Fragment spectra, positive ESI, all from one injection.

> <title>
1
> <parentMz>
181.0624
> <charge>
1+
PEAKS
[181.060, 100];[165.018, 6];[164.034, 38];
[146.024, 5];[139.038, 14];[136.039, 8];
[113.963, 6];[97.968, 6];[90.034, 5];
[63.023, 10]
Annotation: Ion C8H9N2O3+, likely [M+H]+ of C8H8N2O3; structure open. Eluted at 0.9 min.
Peak assignments: m/z 181.060 precursor; m/z 164.034 C8H6NO3+ (NH3 lost); m/z 139.038 C7H7O3+ (CH2N2 lost); m/z 136.039 C7H6NO2+ (CH3NO lost); m/z 90.034 C6H4N+ (C2H5NO3 lost); m/z 63.023 C5H3+

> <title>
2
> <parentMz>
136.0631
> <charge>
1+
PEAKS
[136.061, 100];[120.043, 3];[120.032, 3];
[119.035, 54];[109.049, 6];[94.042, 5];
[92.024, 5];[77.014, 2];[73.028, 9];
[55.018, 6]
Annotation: The ion is C5H6N5+. Class: Imidazopyrimidines. Eluted at 0.9 min.
Peak assignments: m/z 136.061 precursor; m/z 119.035 C5H3N4+ (NH3 lost); m/z 92.024 C4H2N3+ (CH4N2 lost)

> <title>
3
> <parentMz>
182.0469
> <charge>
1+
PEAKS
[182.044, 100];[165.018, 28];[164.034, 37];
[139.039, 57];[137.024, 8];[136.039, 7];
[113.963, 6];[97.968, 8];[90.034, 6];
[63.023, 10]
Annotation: Ion C8H8NO4+, likely [M+H]+ of C8H7NO4; structure open. Eluted at 0.9 min.
Peak assignments: m/z 182.044 precursor; m/z 165.018 C8H5O4+ (NH3 lost); m/z 164.034 C8H6NO3+ (H2O lost); m/z 139.039 C7H7O3+ (HNCO lost); m/z 137.024 C7H5O3+ (CH3NO lost); m/z 136.039 C7H6NO2+ (CH2O2 lost); m/z 90.034 C6H4N+ (C2H4O4 lost); m/z 63.023 C5H3+
Chance of each structure for C8H7NO4 [M+H]+: 0.19 O=C1NCc2c1cc(O)c(O)c2O (in silico); 0.06 2H-isoindole-1,3,4,5-tetrol, Oc1ccc2c(O)[nH]c(O)c2c1O; 0.03 1H-indole-2,3,4,5-tetrol, Oc1ccc2[nH]c(O)c(O)c2c1O; 0.72 none of these

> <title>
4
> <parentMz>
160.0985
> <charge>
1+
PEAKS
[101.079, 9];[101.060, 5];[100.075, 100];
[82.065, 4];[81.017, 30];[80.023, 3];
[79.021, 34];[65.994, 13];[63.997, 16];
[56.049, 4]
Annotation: Ion C7H14NO3+, likely [M+H]+ of C7H13NO3; structure open. Eluted at 1.0 min.
Peak assignments: m/z 101.060 C5H9O2+ (C2H5NO lost); m/z 100.075 C5H10NO+ (C2H4O2 lost); m/z 56.049 C3H6N+
Chance of each structure for C7H13NO3 [M+H]+: 0.23 C2:0 N-Acyl 5-aminovaleric acid, CC(=O)NCCCCC(=O)O; 0.77 none of these

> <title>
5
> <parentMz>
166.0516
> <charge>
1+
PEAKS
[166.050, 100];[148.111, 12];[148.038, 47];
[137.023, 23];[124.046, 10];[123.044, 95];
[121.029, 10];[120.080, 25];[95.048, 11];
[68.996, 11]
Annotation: Ion C8H8NO3+, likely [M+H]+ of C8H7NO3; structure open. Eluted at 1.0 min.
Peak assignments: m/z 166.050 precursor; m/z 148.038 C8H6NO2+ (H2O lost); m/z 137.023 C7H5O3+ (CH3N lost); m/z 123.044 C7H7O2+ (HNCO lost); m/z 121.029 C7H5O2+ (CH3NO lost); m/z 95.048 C6H7O+ (C2HNO2 lost); m/z 68.996 C3HO2+ (C5H7NO lost)
Chance of each structure for C8H7NO3 [M+H]+: 0.11 6,7-dihydroxy-2,3-dihydroisoindol-1-one, O=C1NCc2ccc(O)c(O)c21; 0.10 4,6-dihydroxy-2,3-dihydro-1H-isoindol-1-one, O=C1NCc2c(O)cc(O)cc21; 0.08 7-hydroxy-3,4-dihydro-1,3-benzoxazin-2-one, O=C1NCc2ccc(O)cc2O1; 0.71 none of these

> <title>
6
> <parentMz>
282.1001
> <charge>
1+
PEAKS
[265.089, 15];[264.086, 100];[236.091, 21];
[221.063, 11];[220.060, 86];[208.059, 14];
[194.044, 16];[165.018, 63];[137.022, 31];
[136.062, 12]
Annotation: Ion C13H16NO6+, likely [M+H]+ of C13H15NO6; structure open. Eluted at 1.0 min.
Peak assignments: m/z 264.086 C13H14NO5+ (H2O lost); m/z 236.091 C12H14NO4+ (CH2O2 lost); m/z 220.060 C11H10NO4+ (C2H6O2 lost); m/z 208.059 C10H10NO4+ (C3H6O2 lost); m/z 194.044 C9H8NO4+ (C4H8O2 lost); m/z 165.018 C8H5O4+; m/z 137.022 C7H5O3+
Chance of each structure for C13H15NO6 [M+H]+: 0.13 O=C(O)CCCCN1Cc2c(cc(O)c(O)c2O)C1=O (in silico); 0.87 none of these

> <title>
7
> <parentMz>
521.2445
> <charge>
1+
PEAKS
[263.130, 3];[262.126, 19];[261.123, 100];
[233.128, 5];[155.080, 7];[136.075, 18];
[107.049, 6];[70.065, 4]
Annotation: The ion is C28H33N4O6+. Class: Carboxylic acids and derivatives. Eluted at 1.3 min.
Peak assignments: m/z 261.123 C14H17N2O3+; m/z 233.128 C13H17N2O2+; m/z 155.080 C7H11N2O2+; m/z 136.075 C8H10NO+; m/z 107.049 C7H7O+; m/z 70.065 C4H8N+

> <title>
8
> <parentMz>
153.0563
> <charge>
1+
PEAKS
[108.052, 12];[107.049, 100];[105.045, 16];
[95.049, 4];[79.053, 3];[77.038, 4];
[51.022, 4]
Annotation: The ion is C8H9O3+. Eluted at 1.4 min.
Peak assignments: m/z 107.049 C7H7O+ (CH2O2 lost); m/z 95.049 C6H7O+ (C2H2O2 lost); m/z 77.038 C6H5+ (C2H4O3 lost)
Chance of each structure for C8H8O3 [M+H]+: 0.05 4-hydroxyphenylacetic acid, O=C(O)Cc1ccc(O)cc1; 0.04 Phenoxyacetic acid, O=C(O)COc1ccccc1; 0.03 3-Hydroxyphenylacetic acid, O=C(O)Cc1cccc(O)c1; 0.88 none of these

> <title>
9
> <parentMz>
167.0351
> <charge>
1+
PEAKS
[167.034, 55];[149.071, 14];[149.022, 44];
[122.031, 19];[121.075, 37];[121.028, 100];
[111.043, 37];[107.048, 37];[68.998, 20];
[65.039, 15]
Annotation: The ion is C8H7O4+. Eluted at 1.4 min.
Peak assignments: m/z 167.034 precursor; m/z 121.028 C7H5O2+ (CH2O2 lost); m/z 111.043 C6H7O2+ (C2O2 lost); m/z 65.039 C5H5+

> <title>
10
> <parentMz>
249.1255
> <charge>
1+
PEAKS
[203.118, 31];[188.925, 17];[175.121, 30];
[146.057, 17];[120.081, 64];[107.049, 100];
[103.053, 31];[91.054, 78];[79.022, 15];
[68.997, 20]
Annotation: Ion C13H17N2O3+, likely [M+H]+ of C13H16N2O3; structure open. Eluted at 1.4 min.
Peak assignments: m/z 203.118 C12H15N2O+ (CH2O2 lost); m/z 120.081 C8H10N+; m/z 107.049 C7H7O+; m/z 91.054 C7H7+; m/z 68.997 C3HO2+

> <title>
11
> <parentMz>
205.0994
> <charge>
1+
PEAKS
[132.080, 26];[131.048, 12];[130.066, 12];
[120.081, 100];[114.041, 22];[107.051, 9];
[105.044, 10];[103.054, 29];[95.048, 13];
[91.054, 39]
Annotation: Ion C11H13N2O2+, likely [M+H]+ of C11H12N2O2; structure open. Class: Carboxylic acids and derivatives. Eluted at 1.4 min.
Peak assignments: m/z 132.080 C9H10N+ (C2H3NO2 lost); m/z 130.066 C9H8N+ (C2H5NO2 lost); m/z 120.081 C8H10N+ (C3H3NO2 lost); m/z 105.044 C6H5N2+; m/z 103.054 C8H7+; m/z 95.048 C6H7O+; m/z 91.054 C7H7+
Chance of each structure for C11H12N2O2 [M+H]+: 0.30 O=C1CNC(=O)C(Cc2ccccc2)N1; 0.07 2-(aminomethyl)-4-benzyl-4H-1,3-oxazol-5-one, NCC1=NC(Cc2ccccc2)C(=O)O1; 0.04 NC1=NC(Cc2ccccc2)C(=O)OC1 (in silico); 0.59 none of these

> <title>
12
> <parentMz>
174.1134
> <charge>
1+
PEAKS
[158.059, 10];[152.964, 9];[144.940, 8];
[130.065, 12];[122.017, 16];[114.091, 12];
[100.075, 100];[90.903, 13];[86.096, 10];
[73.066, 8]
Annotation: Ion C8H16NO3+, likely [M+H]+ of C8H15NO3; structure open. Eluted at 1.7 min.
Peak assignments: m/z 114.091 C6H12NO+ (C2H4O2 lost); m/z 100.075 C5H10NO+ (C3H6O2 lost); m/z 86.096 C5H12N+ (C3H4O3 lost)
Chance of each structure for C8H15NO3 [M+H]+: 0.10 5-(propanoylamino)pentanoic acid, CCC(=O)NCCCCC(=O)O (in silico); 0.90 none of these

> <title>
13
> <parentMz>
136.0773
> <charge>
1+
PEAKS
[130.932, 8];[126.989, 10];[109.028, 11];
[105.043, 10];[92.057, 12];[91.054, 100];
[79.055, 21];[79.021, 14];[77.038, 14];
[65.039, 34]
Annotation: The ion is C8H10NO+. Possibly formed in the source. Eluted at 1.9 min.
Peak assignments: m/z 91.054 C7H7+ (CH3NO lost); m/z 79.055 C6H7+ (C2H3NO lost); m/z 77.038 C6H5+ (C2H5NO lost); m/z 65.039 C5H5+ (C3H5NO lost)

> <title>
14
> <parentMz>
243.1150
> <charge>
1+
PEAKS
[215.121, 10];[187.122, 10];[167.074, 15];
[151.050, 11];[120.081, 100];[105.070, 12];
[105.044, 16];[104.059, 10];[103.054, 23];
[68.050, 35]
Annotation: Ion C14H15N2O2+, likely [M+H]+ of C14H14N2O2; structure open. Eluted at 2.1 min.
Peak assignments: m/z 187.122 C12H15N2+ (C2O2 lost); m/z 151.050 C7H7N2O2+ (C7H8 lost); m/z 120.081 C8H10N+; m/z 105.070 C8H9+; m/z 105.044 C6H5N2+; m/z 103.054 C8H7+; m/z 68.050 C4H6N+
Chance of each structure for C14H14N2O2 [M+H]+: 0.14 cyclo(6,7-en-Pro-Phe), O=C1NC(Cc2ccccc2)C(=O)N2CCC=C12; 0.86 none of these

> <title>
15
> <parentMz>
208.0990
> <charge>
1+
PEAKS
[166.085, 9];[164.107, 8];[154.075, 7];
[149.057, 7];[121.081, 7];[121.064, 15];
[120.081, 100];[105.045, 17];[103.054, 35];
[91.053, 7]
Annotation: Ion C11H14NO3+, likely [M+H]+ of C11H13NO3; structure open. Class: Carboxylic acids and derivatives. Eluted at 2.1 min.
Peak assignments: m/z 166.085 C9H12NO2+ (C2H2O lost); m/z 164.107 C10H14NO+ (CO2 lost); m/z 121.064 C8H9O+ (C3H5NO2 lost); m/z 120.081 C8H10N+ (C3H4O3 lost); m/z 103.054 C8H7+; m/z 91.053 C7H7+
Chance of each structure for C11H13NO3 [M+H]+: 0.25 N-acetylphenylalanine, CC(=O)NC(Cc1ccccc1)C(=O)O; 0.75 none of these

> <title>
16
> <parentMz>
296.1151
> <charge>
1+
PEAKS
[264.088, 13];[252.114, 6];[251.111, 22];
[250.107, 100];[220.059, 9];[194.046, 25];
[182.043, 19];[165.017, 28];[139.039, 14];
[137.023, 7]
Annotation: Ion C14H18NO6+, likely [M+H]+ of C14H17NO6; structure open. Class: Carboxylic acids and derivatives. Eluted at 2.2 min.
Peak assignments: m/z 250.107 C13H16NO4+ (CH2O2 lost); m/z 220.059 C11H10NO4+ (C3H8O2 lost); m/z 182.043 C8H8NO4+; m/z 165.017 C8H5O4+; m/z 139.039 C7H7O3+; m/z 137.023 C7H5O3+

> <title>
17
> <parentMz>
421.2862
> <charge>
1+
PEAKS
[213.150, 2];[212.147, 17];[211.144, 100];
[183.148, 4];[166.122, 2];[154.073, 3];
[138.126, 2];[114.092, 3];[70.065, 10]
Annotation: The ion is C22H37N4O4+. Eluted at 2.3 min.
Peak assignments: m/z 211.144 C11H19N2O2+; m/z 70.065 C4H8N+

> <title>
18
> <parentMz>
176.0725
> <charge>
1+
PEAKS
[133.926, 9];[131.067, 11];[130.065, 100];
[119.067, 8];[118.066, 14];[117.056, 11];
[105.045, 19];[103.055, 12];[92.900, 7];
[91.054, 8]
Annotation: Ion C10H10NO2+, likely [M+H]+ of C10H9NO2; structure open. Eluted at 2.4 min.
Peak assignments: m/z 130.065 C9H8N+ (CH2O2 lost); m/z 103.055 C8H7+ (C2H3NO2 lost); m/z 91.054 C7H7+ (C3H3NO2 lost)

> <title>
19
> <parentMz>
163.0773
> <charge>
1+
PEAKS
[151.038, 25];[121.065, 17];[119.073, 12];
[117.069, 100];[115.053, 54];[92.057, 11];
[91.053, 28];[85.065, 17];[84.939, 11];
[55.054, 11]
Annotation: Ion C10H11O2+, likely [M+H]+ of C10H10O2; structure open. Eluted at 2.4 min.
Peak assignments: m/z 121.065 C8H9O+ (C2H2O lost); m/z 117.069 C9H9+ (CH2O2 lost); m/z 115.053 C9H7+ (CH4O2 lost); m/z 55.054 C4H7+
Chance of each structure for C10H10O2 [M+H]+: 0.10 Cinnamyl formate, O=COCC=Cc1ccccc1; 0.05 O=C(O)C1CC1c1ccccc1; 0.85 none of these

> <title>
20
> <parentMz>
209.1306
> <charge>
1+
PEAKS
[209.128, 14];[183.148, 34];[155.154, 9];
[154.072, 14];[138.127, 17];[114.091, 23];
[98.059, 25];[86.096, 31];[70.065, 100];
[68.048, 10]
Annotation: The ion is C11H17N2O2+. Eluted at 2.6 min.
Peak assignments: m/z 209.128 precursor; m/z 154.072 C7H10N2O2+•; m/z 138.127 C9H16N+ (C2HNO2 lost); m/z 114.091 C6H12NO+ (C5H5NO lost); m/z 98.059 C5H8NO+; m/z 86.096 C5H12N+; m/z 70.065 C4H8N+; m/z 68.048 C4H6N+

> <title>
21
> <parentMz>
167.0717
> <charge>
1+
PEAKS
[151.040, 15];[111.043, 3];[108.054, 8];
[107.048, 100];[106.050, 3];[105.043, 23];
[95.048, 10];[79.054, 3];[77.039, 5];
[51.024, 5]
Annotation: Ion C9H11O3+, likely [M+H]+ of C9H10O3; structure open. Eluted at 2.8 min.
Peak assignments: m/z 107.048 C7H7O+ (C2H4O2 lost); m/z 77.039 C6H5+ (C3H6O3 lost); m/z 51.024 C4H3+
Chance of each structure for C9H10O3 [M+H]+: 0.25 3-(4-hydroxyphenyl)propionic acid, O=C(O)CCc1ccc(O)cc1; 0.03 (benzyloxy)acetic acid, O=C(O)COCc1ccccc1; 0.72 none of these

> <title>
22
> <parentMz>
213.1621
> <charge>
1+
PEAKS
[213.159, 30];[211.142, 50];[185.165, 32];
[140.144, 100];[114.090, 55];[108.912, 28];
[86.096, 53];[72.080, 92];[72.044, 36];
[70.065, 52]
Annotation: The ion is C11H21N2O2+. Eluted at 3.0 min.
Peak assignments: m/z 213.159 precursor; m/z 185.165 C10H21N2O+ (CO lost); m/z 140.144 C9H18N+ (C2H3NO2 lost); m/z 114.090 C6H12NO+ (C5H9NO lost); m/z 86.096 C5H12N+; m/z 72.080 C4H10N+; m/z 72.044 C3H6NO+; m/z 70.065 C4H8N+
Chance of each structure: 0.10 Valylleucine, CC(C)CC(NC(=O)C(N)C(C)C)C(=O)O as [M+H-H2O]+; 0.04 3-[(2S)-butan-2-yl]-6-propan-2-ylpiperazine-2,5-dione, CCC(C)C1NC(=O)C(C(C)C)NC1=O as [M+H]+; 0.86 none of these

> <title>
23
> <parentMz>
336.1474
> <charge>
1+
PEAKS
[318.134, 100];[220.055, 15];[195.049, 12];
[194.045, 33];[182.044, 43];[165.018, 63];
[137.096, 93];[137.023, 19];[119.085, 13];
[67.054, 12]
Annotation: Ion formula probably C17H22NO6+. Eluted at 3.5 min.
Peak assignments: m/z 318.134 C17H20NO5+ (H2O lost); m/z 194.045 C9H8NO4+; m/z 182.044 C8H8NO4+; m/z 165.018 C8H5O4+; m/z 137.096 C9H13O+; m/z 137.023 C7H5O3+; m/z 119.085 C9H11+; m/z 67.054 C5H7+

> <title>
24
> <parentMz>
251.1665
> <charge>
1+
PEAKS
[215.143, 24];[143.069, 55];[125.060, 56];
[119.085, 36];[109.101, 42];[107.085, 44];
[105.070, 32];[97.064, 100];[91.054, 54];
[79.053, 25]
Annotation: The ion is C15H23O3+. Eluted at 4.1 min.
Peak assignments: m/z 215.143 C15H19O+ (2 H2O lost); m/z 143.069 C7H11O3+; m/z 125.060 C7H9O2+; m/z 119.085 C9H11+; m/z 109.101 C8H13+; m/z 107.085 C8H11+; m/z 105.070 C8H9+; m/z 97.064 C6H9O+; m/z 91.054 C7H7+; m/z 79.053 C6H7+

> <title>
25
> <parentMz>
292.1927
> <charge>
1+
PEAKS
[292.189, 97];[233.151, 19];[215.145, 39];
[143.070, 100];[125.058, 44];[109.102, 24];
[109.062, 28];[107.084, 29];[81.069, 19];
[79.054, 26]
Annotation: The ion is C17H26NO3+. Eluted at 4.1 min.
Peak assignments: m/z 292.189 precursor; m/z 143.070 C7H11O3+; m/z 125.058 C7H9O2+; m/z 109.102 C8H13+; m/z 107.084 C8H11+; m/z 81.069 C6H9+; m/z 79.054 C6H7+

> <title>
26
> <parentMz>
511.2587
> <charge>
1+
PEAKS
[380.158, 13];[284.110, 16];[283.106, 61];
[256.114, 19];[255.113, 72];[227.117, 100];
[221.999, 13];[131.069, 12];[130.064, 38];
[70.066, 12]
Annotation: Ion C27H35N4O6+, likely [M+H]+ of C27H34N4O6; structure open. Eluted at 4.4 min.
Peak assignments: m/z 380.158 C21H22N3O4+; m/z 283.106 C16H15N2O3+; m/z 255.113 C15H15N2O2+; m/z 227.117 C14H15N2O+; m/z 130.064 C9H8N+; m/z 70.066 C4H8N+

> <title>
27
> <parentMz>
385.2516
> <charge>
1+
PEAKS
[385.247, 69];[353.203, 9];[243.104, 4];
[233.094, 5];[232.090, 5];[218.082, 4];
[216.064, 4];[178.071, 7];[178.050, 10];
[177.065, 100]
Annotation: Ion C23H33N2O3+, likely [M+H]+ of C23H32N2O3; structure open. Eluted at 4.4 min.
Peak assignments: m/z 385.247 precursor; m/z 216.064 C12H10NO3+; m/z 178.050 C9H8NO3+; m/z 177.065 C9H9N2O2+
Chance of each structure for C23H32N2O3 [M+H]+: 0.20 CC1CCC2C(C)(C)C(O)CCC2(C)C12Cc1c(O)cc3c(c1O2)C(N)=NC3; 0.06 CC1CCC2C(C)(C)C(O)CCC2(C)C12Cc1c(O)cc3c(c1O2)CNC3=N; 0.04 CC1CCC2C(C)(C)C(N)CCC23Oc2c(c(O)cc4c2CNC4=O)CC13C; 0.70 none of these

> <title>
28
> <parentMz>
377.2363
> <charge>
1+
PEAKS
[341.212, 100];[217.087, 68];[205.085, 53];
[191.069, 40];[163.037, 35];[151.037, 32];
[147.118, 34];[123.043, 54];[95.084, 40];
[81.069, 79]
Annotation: Ion C22H33O5+, likely [M+H]+ of C22H32O5; structure open. Eluted at 4.5 min.
Peak assignments: m/z 341.212 C22H29O3+ (2 H2O lost); m/z 205.085 C12H13O3+; m/z 191.069 C11H11O3+; m/z 123.043 C7H7O2+; m/z 81.069 C6H9+

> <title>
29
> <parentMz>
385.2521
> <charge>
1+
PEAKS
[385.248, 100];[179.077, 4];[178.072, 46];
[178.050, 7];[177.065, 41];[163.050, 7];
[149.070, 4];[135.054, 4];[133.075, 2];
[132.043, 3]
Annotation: Ion C23H33N2O3+, likely [M+H]+ of C23H32N2O3; structure open. Class: Isoindoles and derivatives. Eluted at 4.8 min.
Peak assignments: m/z 385.248 precursor; m/z 178.072 C9H10N2O2+•; m/z 178.050 C9H8NO3+; m/z 177.065 C9H9N2O2+; m/z 163.050 C8H7N2O2+; m/z 149.070 C8H9N2O+; m/z 133.075 C8H9N2+; m/z 132.043 C8H6NO+
Chance of each structure for C23H32N2O3 [M+H]+: 0.20 CC1CCC2C(C)(C)C(O)CCC2(C)C12Cc1c(O)cc3c(c1O2)CNC3=N; 0.18 CC1CCC2C(C)(C)C(O)CCC2(C)C12Cc1c(O)cc3c(c1O2)C(N)=NC3; 0.62 none of these

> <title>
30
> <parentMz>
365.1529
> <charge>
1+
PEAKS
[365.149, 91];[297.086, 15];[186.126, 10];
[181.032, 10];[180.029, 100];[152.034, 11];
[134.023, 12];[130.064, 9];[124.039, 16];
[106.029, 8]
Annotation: Ion C21H21N2O4+, likely [M+H]+ of C21H20N2O4; structure open. Eluted at 4.9 min.
Peak assignments: m/z 365.149 precursor; m/z 297.086 C16H13N2O4+ (C5H8 lost); m/z 186.126 C13H16N+; m/z 180.029 C8H6NO4+; m/z 152.034 C7H6NO3+; m/z 134.023 C7H4NO2+; m/z 130.064 C9H8N+; m/z 124.039 C6H6NO2+; m/z 106.029 C6H4NO+

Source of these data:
Organism: Stachybotrys
Acquired on: Xevo G2 Q-Tof
Study: Stachybotrys at
MassIVE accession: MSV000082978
